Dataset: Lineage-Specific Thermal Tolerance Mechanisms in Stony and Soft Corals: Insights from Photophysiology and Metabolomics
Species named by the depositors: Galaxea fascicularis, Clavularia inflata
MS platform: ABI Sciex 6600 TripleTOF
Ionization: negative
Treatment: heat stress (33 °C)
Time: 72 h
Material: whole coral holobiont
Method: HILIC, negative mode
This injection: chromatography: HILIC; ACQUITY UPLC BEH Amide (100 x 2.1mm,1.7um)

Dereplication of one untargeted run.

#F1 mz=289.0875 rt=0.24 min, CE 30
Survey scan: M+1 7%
289.0865 ... 100 = precursor
212.0477 ... 12
211.0405 ... 3 = C13H7O3- (C6H6 lost)
188.9435 ... 1
61.9893 ... 1
183.0467 ... 1 = C12H7O2-
252.8650 ... 1
227.2039 ... 1
Result: Ion C19H13O3-, likely [M-H]- of C19H14O3; structure open. Class: Benzene and substituted derivatives.
Chance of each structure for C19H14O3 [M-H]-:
(4-hydroxyphenyl)-(4-phenoxyphenyl)methanone, O=C(c1ccc(O)cc1)c1ccc(Oc2ccccc2)cc1: 0.08
Aurin, O=C1C=CC(=C(c2ccc(O)cc2)c2ccc(O)cc2)C=C1: 0.06
other: 0.86

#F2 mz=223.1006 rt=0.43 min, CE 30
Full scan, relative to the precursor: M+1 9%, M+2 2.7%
96.9598 ... 100 = HO4S-
223.1016 ... 19 = precursor
Result: Ion formula C9H19O4S-; adduct and structure open. Class: Organic sulfuric acids and derivatives.

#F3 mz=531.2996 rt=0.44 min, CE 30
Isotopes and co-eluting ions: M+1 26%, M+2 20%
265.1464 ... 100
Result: Ion formula C24H51O8S2-; adduct and structure open. Class: Organic sulfuric acids and derivatives. Another ion of the same compound would help confirm this.

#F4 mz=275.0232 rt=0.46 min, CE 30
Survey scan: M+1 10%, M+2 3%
195.0660 ... 100 = C10H11O4- (SO3 lost)
89.0258 ... 27 = C3H5O3-
79.9590 ... 11
74.0021 ... 10
107.0506 ... 9 = C7H7O-
135.0464 ... 8 = C8H7O2-
Result: Ion C10H11O7S-, likely [M-H]- of C10H12O7S; structure open.
Chance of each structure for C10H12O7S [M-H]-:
COC(=O)C(O)Cc1ccc(OS(=O)(=O)O)cc1 (in silico): 0.16
other: 0.84

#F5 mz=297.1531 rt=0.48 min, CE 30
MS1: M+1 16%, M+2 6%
297.1526 ... 100 = precursor
183.0118 ... 17 = C8H7O3S-
184.0201 ... 7
197.0269 ... 1 = C9H9O3S-
Result: Ion C16H25O3S-, likely [M-H]- of C16H26O3S; structure open. Class: Benzene and substituted derivatives.
Chance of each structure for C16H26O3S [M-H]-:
4-decan-3-ylbenzenesulfonic acid, CCCCCCCC(CC)c1ccc(S(=O)(=O)O)cc1: 0.19
4-decan-2-ylbenzenesulfonic acid, CCCCCCCCC(C)c1ccc(S(=O)(=O)O)cc1: 0.07
4-decylbenzenesulfonic acid, CCCCCCCCCCc1ccc(S(=O)(=O)O)cc1: 0.05
4-decan-5-ylbenzenesulfonic acid, CCCCCC(CCCC)c1ccc(S(=O)(=O)O)cc1: 0.04
C10-LAS, CCCCCCC(CCC)c1ccc(S(=O)(=O)O)cc1: 0.04
other: 0.61

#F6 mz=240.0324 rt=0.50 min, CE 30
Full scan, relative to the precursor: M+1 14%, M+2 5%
96.9594 ... 100 = HO4S-
Result: Ion C10H10NO4S-, likely [M-H]- of C10H11NO4S; structure open. Class: Indoles and derivatives.
Chance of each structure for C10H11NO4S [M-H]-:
O=S(=O)(O)OCCc1c[nH]c2ccccc12 (in silico): 0.11
O=S(=O)(O)OCCc1cc2ccccc2[nH]1 (in silico): 0.05
other: 0.84

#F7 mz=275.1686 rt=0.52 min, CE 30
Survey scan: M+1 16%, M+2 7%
79.9573 ... 100
275.1675 ... 61 = precursor
80.9645 ... 12 = HO3S-
119.9875 ... 8
Result: Ion C14H27O3S-, likely [M-H]- of C14H28O3S; structure open. Class: Organic sulfonic acids and derivatives.
Chance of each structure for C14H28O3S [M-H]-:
tetradec-1-ene-1-sulfonic acid, CCCCCCCCCCCCC=CS(=O)(=O)O: 0.44
other: 0.56

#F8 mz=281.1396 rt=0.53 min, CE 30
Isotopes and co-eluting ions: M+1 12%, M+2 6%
281.1419 ... 100 = precursor
96.9597 ... 86 = HO4S-
Result: Ion C12H25O5S-, likely [M-H]- of C12H26O5S; structure open. Class: Organic sulfuric acids and derivatives.
Chance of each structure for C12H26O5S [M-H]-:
12-hydroxydodecyl hydrogen sulfate, O=S(=O)(O)OCCCCCCCCCCCCO: 0.12
2-hydroxydodecyl hydrogen sulfate, CCCCCCCCCCC(O)COS(=O)(=O)O: 0.06
other: 0.82

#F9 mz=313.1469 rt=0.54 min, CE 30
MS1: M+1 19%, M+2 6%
313.1470 ... 100 = precursor
183.0105 ... 14 = C8H7O3S-
184.0194 ... 1
198.0363 ... 1
Result: Ion C16H25O4S-, likely [M-H]- of C16H26O4S; structure open. Class: Benzene and substituted derivatives.

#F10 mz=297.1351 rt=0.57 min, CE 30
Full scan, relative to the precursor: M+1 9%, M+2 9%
297.1378 ... 100 = precursor
96.9597 ... 49 = HO4S-
Result: Ion C12H25O6S-, likely [M-H]- of C12H26O6S; structure open. Class: Organic sulfuric acids and derivatives.

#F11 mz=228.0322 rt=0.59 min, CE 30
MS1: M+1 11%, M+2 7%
126.0032 ... 100 = C5H4NOS-
72.9764 ... 80 = C2HOS-
60.9762 ... 51 = CHOS-
65.9994 ... 36 = C3NO-
98.0074 ... 35 = C4H4NS-
140.0190 ... 13 = C6H6NOS- (C3H4O3 lost)
83.9917 ... 12 = C3H2NS-
150.0022 ... 11 = C7H4NOS- (C2H6O3 lost)
134.0256 ... 8 = C7H4NO2- (C2H6O2S lost)
90.0360 ... 7 = C6H4N-
96.9983 ... 5
114.9874 ... 5 = C4H3O2S-
107.9924 ... 5
52.0203 ... 5 = C3H2N-
81.9766 ... 5 = C3NS-
Result: Ion C9H10NO4S-, likely [M-H]- of C9H11NO4S; structure open.

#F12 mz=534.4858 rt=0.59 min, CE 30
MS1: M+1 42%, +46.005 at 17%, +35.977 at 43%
534.4884 ... 100 = precursor
280.2642 ... 46 = C18H34NO-
504.4778 ... 20 = C33H62NO2- (CH2O lost)
254.2485 ... 12 = C16H32NO-
235.2054 ... 12 = C16H27O-
502.4604 ... 10 = C33H60NO2- (CH4O lost)
296.2590 ... 10 = C18H34NO2-
237.2222 ... 10 = C16H29O-
261.2212 ... 9 = C18H29O-
255.2323 ... 8 = C16H31O2-
486.4680 ... 7 = C33H60NO- (CH4O2 lost)
Result: Ion formula C34H64NO3-; adduct and structure open. Class: Sphingolipids.

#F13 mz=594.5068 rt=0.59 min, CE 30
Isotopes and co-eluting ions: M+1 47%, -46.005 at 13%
534.4889 ... 100 = C34H64NO3- (C2H4O2 lost)
280.2635 ... 4 = C18H34NO-
Result: Ion formula C36H68NO5-; adduct and structure open.

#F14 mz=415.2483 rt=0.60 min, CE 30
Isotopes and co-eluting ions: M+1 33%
59.0144 ... 100 = C2H3O2-
297.2214 ... 94 = C21H29O-
341.2112 ... 30 = C22H29O3- (C3H6O2 lost)
243.1753 ... 25 = C17H23O-
323.2003 ... 23 = C22H27O2- (C3H8O3 lost)
269.1904 ... 6 = C19H25O-
Result: Ion formula C25H35O5-; adduct and structure open.

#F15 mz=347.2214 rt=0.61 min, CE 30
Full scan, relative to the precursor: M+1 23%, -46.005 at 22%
229.1955 ... 100 = C17H25-
255.1754 ... 94 = C18H23O- (C3H8O3 lost)
175.1464 ... 78
255.2321 ... 76
59.0149 ... 31 = C2H3O2-
121.1025 ... 31 = C9H13-
227.1793 ... 27 = C17H23-
149.1321 ... 26 = C11H17-
65.9981 ... 24
95.0880 ... 20 = C7H11-
112.0390 ... 18
106.0394 ... 15
135.1201 ... 14
89.0202 ... 13
44.9990 ... 13 = CHO2-
93.0678 ... 13
146.0717 ... 12
107.0470 ... 11
Result: Ion formula C21H31O4-; adduct and structure open. Another ion of the same compound would help confirm this.

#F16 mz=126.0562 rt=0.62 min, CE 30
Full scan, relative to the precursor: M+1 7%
52.0210 ... 100 = C3H2N- (C3H6O2 lost)
43.0201 ... 47 = C2H3O- (C4H5NO lost)
96.9605 ... 37
42.0003 ... 33 = CNO- (C5H8O lost)
66.0010 ... 31
98.0063 ... 21
41.0041 ... 15 = C2HO- (C4H7NO lost)
45.0367 ... 12
83.9931 ... 7
44.9791 ... 5
44.9838 ... 5
70.9986 ... 4
Result: Ion formula C6H8NO2-; adduct and structure open.

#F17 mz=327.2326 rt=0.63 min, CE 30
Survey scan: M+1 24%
59.0138 ... 100 = C2H3O2-
135.1190 ... 17 = C10H15-
283.2397 ... 15 = C21H31- (CO2 lost)
327.2307 ... 10 = precursor
121.1028 ... 9 = C9H13-
175.1482 ... 7 = C13H19-
147.1173 ... 7 = C11H15-
149.1317 ... 6 = C11H17-
255.2141 ... 5 = C19H27- (C3H4O2 lost)
67.0554 ... 5 = C5H7-
229.1937 ... 5 = C17H25- (C5H6O2 lost)
161.1333 ... 4 = C12H17-
133.1018 ... 4 = C10H13-
107.0861 ... 4 = C8H11-
Result: [M-H]- of C22H32O2. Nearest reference: FA 22:6; the fit is partial. Compound class: fatty acid.

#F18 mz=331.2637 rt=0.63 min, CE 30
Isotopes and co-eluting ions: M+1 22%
331.2638 ... 100 = precursor
59.0142 ... 9 = C2H3O2-
61.9885 ... 6
287.2748 ... 5 = C21H35- (CO2 lost)
313.2511 ... 4 = C22H33O- (H2O lost)
259.2434 ... 2 = C19H31- (C3H4O2 lost)
329.2475 ... 2
233.2276 ... 1 = C17H29- (C5H6O2 lost)
71.0145 ... 1 = C3H3O2-
205.1219 ... 1 = C13H17O2-
83.0494 ... 1 = C5H7O-
127.0751 ... 1 = C7H11O2-
191.1085 ... 1 = C12H15O2-
219.1369 ... 1 = C14H19O2-
181.1218 ... 1 = C11H17O2-
Result: Ion formula C22H35O2-; adduct and structure open. Class: Fatty Acyls.

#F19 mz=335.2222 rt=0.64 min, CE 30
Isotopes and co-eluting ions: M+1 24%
273.2202 ... 100 = C19H29O- (CH2O3 lost)
59.0141 ... 97 = C2H3O2-
255.2097 ... 48 = C19H27- (CH4O4 lost)
43.0196 ... 42 = C2H3O-
147.0806 ... 42 = C10H11O-
179.1444 ... 42 = C12H19O-
275.1988 ... 42 = C18H27O2- (C2H4O2 lost)
331.2647 ... 41
219.1746 ... 35 = C15H23O-
134.0729 ... 32
123.0818 ... 31 = C8H11O-
97.0292 ... 28 = C5H5O2-
253.2138 ... 28 = C16H29O2- (C4H2O2 lost)
169.0863 ... 24 = C9H13O3-
317.2065 ... 24
143.0710 ... 23 = C7H11O3-
111.0802 ... 23 = C7H11O-
127.0766 ... 22 = C7H11O2-
Result: Ion formula C20H31O4-; adduct and structure open. Class: Fatty Acyls.

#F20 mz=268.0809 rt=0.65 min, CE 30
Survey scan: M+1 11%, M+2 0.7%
65.9988 ... 100 = C3NO-
112.0399 ... 65 = C5H6NO2-
97.0293 ... 9 = C5H5O2-
71.0140 ... 7 = C3H3O2-
Result: Tentative composition C12H14NO6-. Another ion of the same compound would help confirm this.

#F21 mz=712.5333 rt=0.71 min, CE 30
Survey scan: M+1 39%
712.5351 ... 100 = precursor
532.4732 ... 13 = C34H62NO3-
550.4774 ... 5 = C34H64NO4-
550.4951 ... 3 = C38H64NO-
89.0231 ... 2 = C3H5O3-
119.0351 ... 2 = C4H7O4-
179.0602 ... 1
271.2239 ... 1
161.0436 ... 1 = C6H9O5-
179.0482 ... 1 = C13H7O-
59.0148 ... 1 = C2H3O2-
509.4409 ... 1
509.4584 ... 1 = C32H61O4-
324.2528 ... 1 = C19H34NO3-
131.0291 ... 1
Result: Ion C40H74NO9-, likely [M-H]- of C40H75NO9; structure open. Class: Sphingolipids.

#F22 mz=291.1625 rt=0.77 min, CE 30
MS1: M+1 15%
79.9571 ... 100
291.1639 ... 62 = precursor
80.9651 ... 23 = HO3S-
94.0281 ... 5
119.0472 ... 5
Result: Ion C14H27O4S-, likely [M-H]- of C14H28O4S; structure open.

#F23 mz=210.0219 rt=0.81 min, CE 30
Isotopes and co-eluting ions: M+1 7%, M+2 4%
139.0397 ... 100 = C7H7O3- (C2HNS lost)
95.0504 ... 47 = C6H7O-
78.0354 ... 24 = C5H4N-
153.0035 ... 22
146.0238 ... 18
138.0311 ... 15
86.9901 ... 9 = C3H3OS-
134.0079 ... 5 = C7H4NS- (C2H4O3 lost)
122.0105 ... 5
165.0030 ... 5 = C8H5O2S- (CH3NO lost)
138.0001 ... 5 = C6H4NOS- (C3H4O2 lost)
151.0095 ... 4
110.0106 ... 4
147.0268 ... 4
94.0425 ... 4
Result: Ion C9H8NO3S-, likely [M-H]- of C9H9NO3S; structure open.

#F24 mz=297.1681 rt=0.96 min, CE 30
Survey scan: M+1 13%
221.1538 ... 100 = C14H21O2- (C2H4O3 lost)
265.1443 ... 55 = C15H21O4- (CH4O lost)
247.1356 ... 34 = C15H19O3- (CH6O2 lost)
253.1788 ... 10 = C15H25O3- (CO2 lost)
80.9155 ... 10
203.1404 ... 10
165.1322 ... 9
61.9889 ... 8
139.1111 ... 7 = C9H15O-
78.9202 ... 6
279.1642 ... 5
279.2252 ... 5
125.0622 ... 5 = C7H9O2-
96.9584 ... 4
Result: Ion C16H25O5-, likely [M-H]- of C16H26O5; structure open.
Chance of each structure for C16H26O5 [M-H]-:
9-(2-methoxy-3,4-dimethyl-5-oxofuran-2-yl)nonanoic acid, COC1(CCCCCCCCC(=O)O)OC(=O)C(C)=C1C (in silico): 0.13
other: 0.87

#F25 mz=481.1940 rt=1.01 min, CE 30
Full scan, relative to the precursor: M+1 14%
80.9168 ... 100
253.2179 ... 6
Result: Unknown.

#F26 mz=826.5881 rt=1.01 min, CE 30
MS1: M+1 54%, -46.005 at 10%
752.5597 ... 100
730.5713 ... 4 = C41H81NO7P- (C5H4O2 lost)
Result: Ion formula C46H85NO9P-; adduct and structure open. Class: Glycerophospholipids.

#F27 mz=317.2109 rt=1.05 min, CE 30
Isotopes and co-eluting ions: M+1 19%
273.2210 ... 100 = C19H29O- (CO2 lost)
237.0055 ... 51
299.1960 ... 45
127.0771 ... 44 = C7H11O2-
161.1371 ... 37
111.0813 ... 30 = C7H11O-
161.1266 ... 28
78.9197 ... 27
59.0152 ... 19 = C2H3O2-
155.0704 ... 18 = C8H11O3-
231.1726 ... 14 = C16H23O- (C4H6O2 lost)
69.0337 ... 12 = C4H5O-
255.2181 ... 12
80.9180 ... 12
201.1657 ... 10 = C15H21-
121.0661 ... 10 = C8H9O-
255.2085 ... 9 = C19H27- (CH2O3 lost)
134.0762 ... 9
Result: Ion C20H29O3-, likely [M-H]- of C20H30O3; structure open. Class: Fatty Acyls.

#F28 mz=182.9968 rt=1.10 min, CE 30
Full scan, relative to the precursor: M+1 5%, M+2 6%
80.9647 ... 100 = HO3S-
79.9574 ... 23
109.0187 ... 16
153.0071 ... 12
94.9859 ... 6
123.0070 ... 6
79.0203 ... 5
78.9181 ... 5
68.9968 ... 4 = C3HO2-
Result: Ion C4H7O6S-, likely [M-H]- of C4H8O6S; structure open.
Chance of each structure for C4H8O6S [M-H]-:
2-hydroxy-4-sulfobutanoic acid, O=C(O)C(O)CCS(=O)(=O)O: 0.16
other: 0.84

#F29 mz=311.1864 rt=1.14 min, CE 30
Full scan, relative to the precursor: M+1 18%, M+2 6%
267.1953 ... 100 = C16H27O3- (CO2 lost)
293.1767 ... 31 = C17H25O4- (H2O lost)
275.1638 ... 14 = C17H23O3- (2 H2O lost)
Result: Ion C17H27O5-, likely [M-H]- of C17H28O5; structure open.
Chance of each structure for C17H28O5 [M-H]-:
11-(2-hydroxy-3,4-dimethyl-5-oxofuran-2-yl)undecanoic acid, CC1=C(C)C(O)(CCCCCCCCCCC(=O)O)OC1=O: 0.35
other: 0.65
